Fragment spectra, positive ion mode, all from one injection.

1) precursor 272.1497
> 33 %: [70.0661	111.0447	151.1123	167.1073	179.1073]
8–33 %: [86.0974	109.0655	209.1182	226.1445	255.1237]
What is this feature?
The ion is C13H22NO5+. Observed at 13.7 min.
Assigned peaks: m/z 109.0655 C7H9O+ | m/z 111.0447 C6H7O2+ | m/z 151.1123 C10H15O+ | m/z 167.1073 C10H15O2+ | m/z 179.1073 C11H15O2+ | m/z 209.1182 C12H17O3+ | m/z 226.1445 C12H20NO3+ | m/z 255.1237 C13H19O5+

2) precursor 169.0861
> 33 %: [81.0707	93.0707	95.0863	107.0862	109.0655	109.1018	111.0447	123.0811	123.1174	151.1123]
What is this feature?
The ion is C9H13O3+. Observed at 13.7 min.
Assigned peaks: m/z 81.0707 C6H9+ | m/z 93.0707 C7H9+ | m/z 95.0863 C7H11+ | m/z 107.0862 C8H11+ | m/z 109.0655 C7H9O+ | m/z 111.0447 C6H7O2+ | m/z 123.0811 C8H11O+

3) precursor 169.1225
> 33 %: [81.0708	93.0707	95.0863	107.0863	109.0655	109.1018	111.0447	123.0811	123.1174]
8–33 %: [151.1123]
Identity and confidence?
The ion is C10H17O2+. Observed at 13.7 min.
Assigned peaks: m/z 81.0708 C6H9+ | m/z 93.0707 C7H9+ | m/z 95.0863 C7H11+ | m/z 107.0863 C8H11+ | m/z 109.0655 C7H9O+ | m/z 109.1018 C8H13+ | m/z 111.0447 C6H7O2+ | m/z 123.0811 C8H11O+ | m/z 123.1174 C9H15+ | m/z 151.1123 C10H15O+

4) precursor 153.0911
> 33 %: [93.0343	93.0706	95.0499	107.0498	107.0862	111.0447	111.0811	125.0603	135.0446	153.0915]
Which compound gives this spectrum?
The ion is C9H13O2+. Observed at 13.7 min.
Assigned peaks: m/z 93.0343 C6H5O+ | m/z 93.0706 C7H9+ | m/z 95.0499 C6H7O+ | m/z 107.0498 C7H7O+ | m/z 107.0862 C8H11+ | m/z 111.0447 C6H7O2+ | m/z 111.0811 C7H11O+ | m/z 125.0603 C7H9O2+ | m/z 153.0915 C9H13O2+ precursor

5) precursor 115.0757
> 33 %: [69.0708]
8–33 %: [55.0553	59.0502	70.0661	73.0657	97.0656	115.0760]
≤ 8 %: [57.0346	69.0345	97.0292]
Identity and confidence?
Ion C6H11O2+, likely [M+H]+ of C6H10O2; structure open. Class: Lactones. Observed at 13.7 min.
Assigned peaks: m/z 55.0553 C4H7+ | m/z 57.0346 C3H5O+ | m/z 59.0502 C3H7O+ | m/z 69.0345 C4H5O+ | m/z 69.0708 C5H9+ | m/z 73.0657 C4H9O+ | m/z 97.0656 C6H9O+ | m/z 115.0760 C6H11O2+ precursor

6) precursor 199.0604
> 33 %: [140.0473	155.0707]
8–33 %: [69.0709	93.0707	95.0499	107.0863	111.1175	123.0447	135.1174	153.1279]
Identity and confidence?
Ion C9H11O5+, likely [M+H]+ of C9H10O5; structure open. Observed at 13.8 min.
Possible structures for C9H10O5 [M+H]+ (probability): Syringic acid, COc1cc(C(=O)O)cc(OC)c1O: 28% | 3-Hydroxy-4,5-dimethoxybenzoic acid, COc1cc(C(=O)O)cc(O)c1OC: 13% | other: 59%
Assigned peaks: m/z 69.0709 C5H9+ | m/z 93.0707 C7H9+ | m/z 95.0499 C6H7O+ | m/z 123.0447 C7H7O2+ | m/z 140.0473 C7H8O3+• | m/z 155.0707 C8H11O3+

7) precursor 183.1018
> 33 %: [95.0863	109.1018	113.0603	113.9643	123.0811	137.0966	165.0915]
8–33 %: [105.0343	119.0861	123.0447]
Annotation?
The ion is C10H15O3+. Observed at 13.8 min.
Assigned peaks: m/z 95.0863 C7H11+ | m/z 105.0343 C7H5O+ | m/z 109.1018 C8H13+ | m/z 113.0603 C6H9O2+ | m/z 119.0861 C9H11+ | m/z 123.0447 C7H7O2+ | m/z 123.0811 C8H11O+ | m/z 137.0966 C9H13O+ | m/z 165.0915 C10H13O2+

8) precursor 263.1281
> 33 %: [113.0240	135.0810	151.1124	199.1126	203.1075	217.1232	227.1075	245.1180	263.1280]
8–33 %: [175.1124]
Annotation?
Ion C15H19O4+, likely [M+H]+ of C15H18O4; structure open. Observed at 13.8 min.
Assigned peaks: m/z 113.0240 C5H5O3+ | m/z 135.0810 C9H11O+ | m/z 151.1124 C10H15O+ | m/z 175.1124 C12H15O+ | m/z 199.1126 C14H15O+ | m/z 203.1075 C13H15O2+ | m/z 217.1232 C14H17O2+ | m/z 227.1075 C15H15O2+ | m/z 245.1180 C15H17O3+ | m/z 263.1280 C15H19O4+ precursor

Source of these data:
Source given for the study: C57BL/6
MS platform: Q-Exactive
Study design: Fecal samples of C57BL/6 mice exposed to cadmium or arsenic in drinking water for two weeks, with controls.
Sample metadata: method: nanoLC Q-Exactive positive DDA
Study: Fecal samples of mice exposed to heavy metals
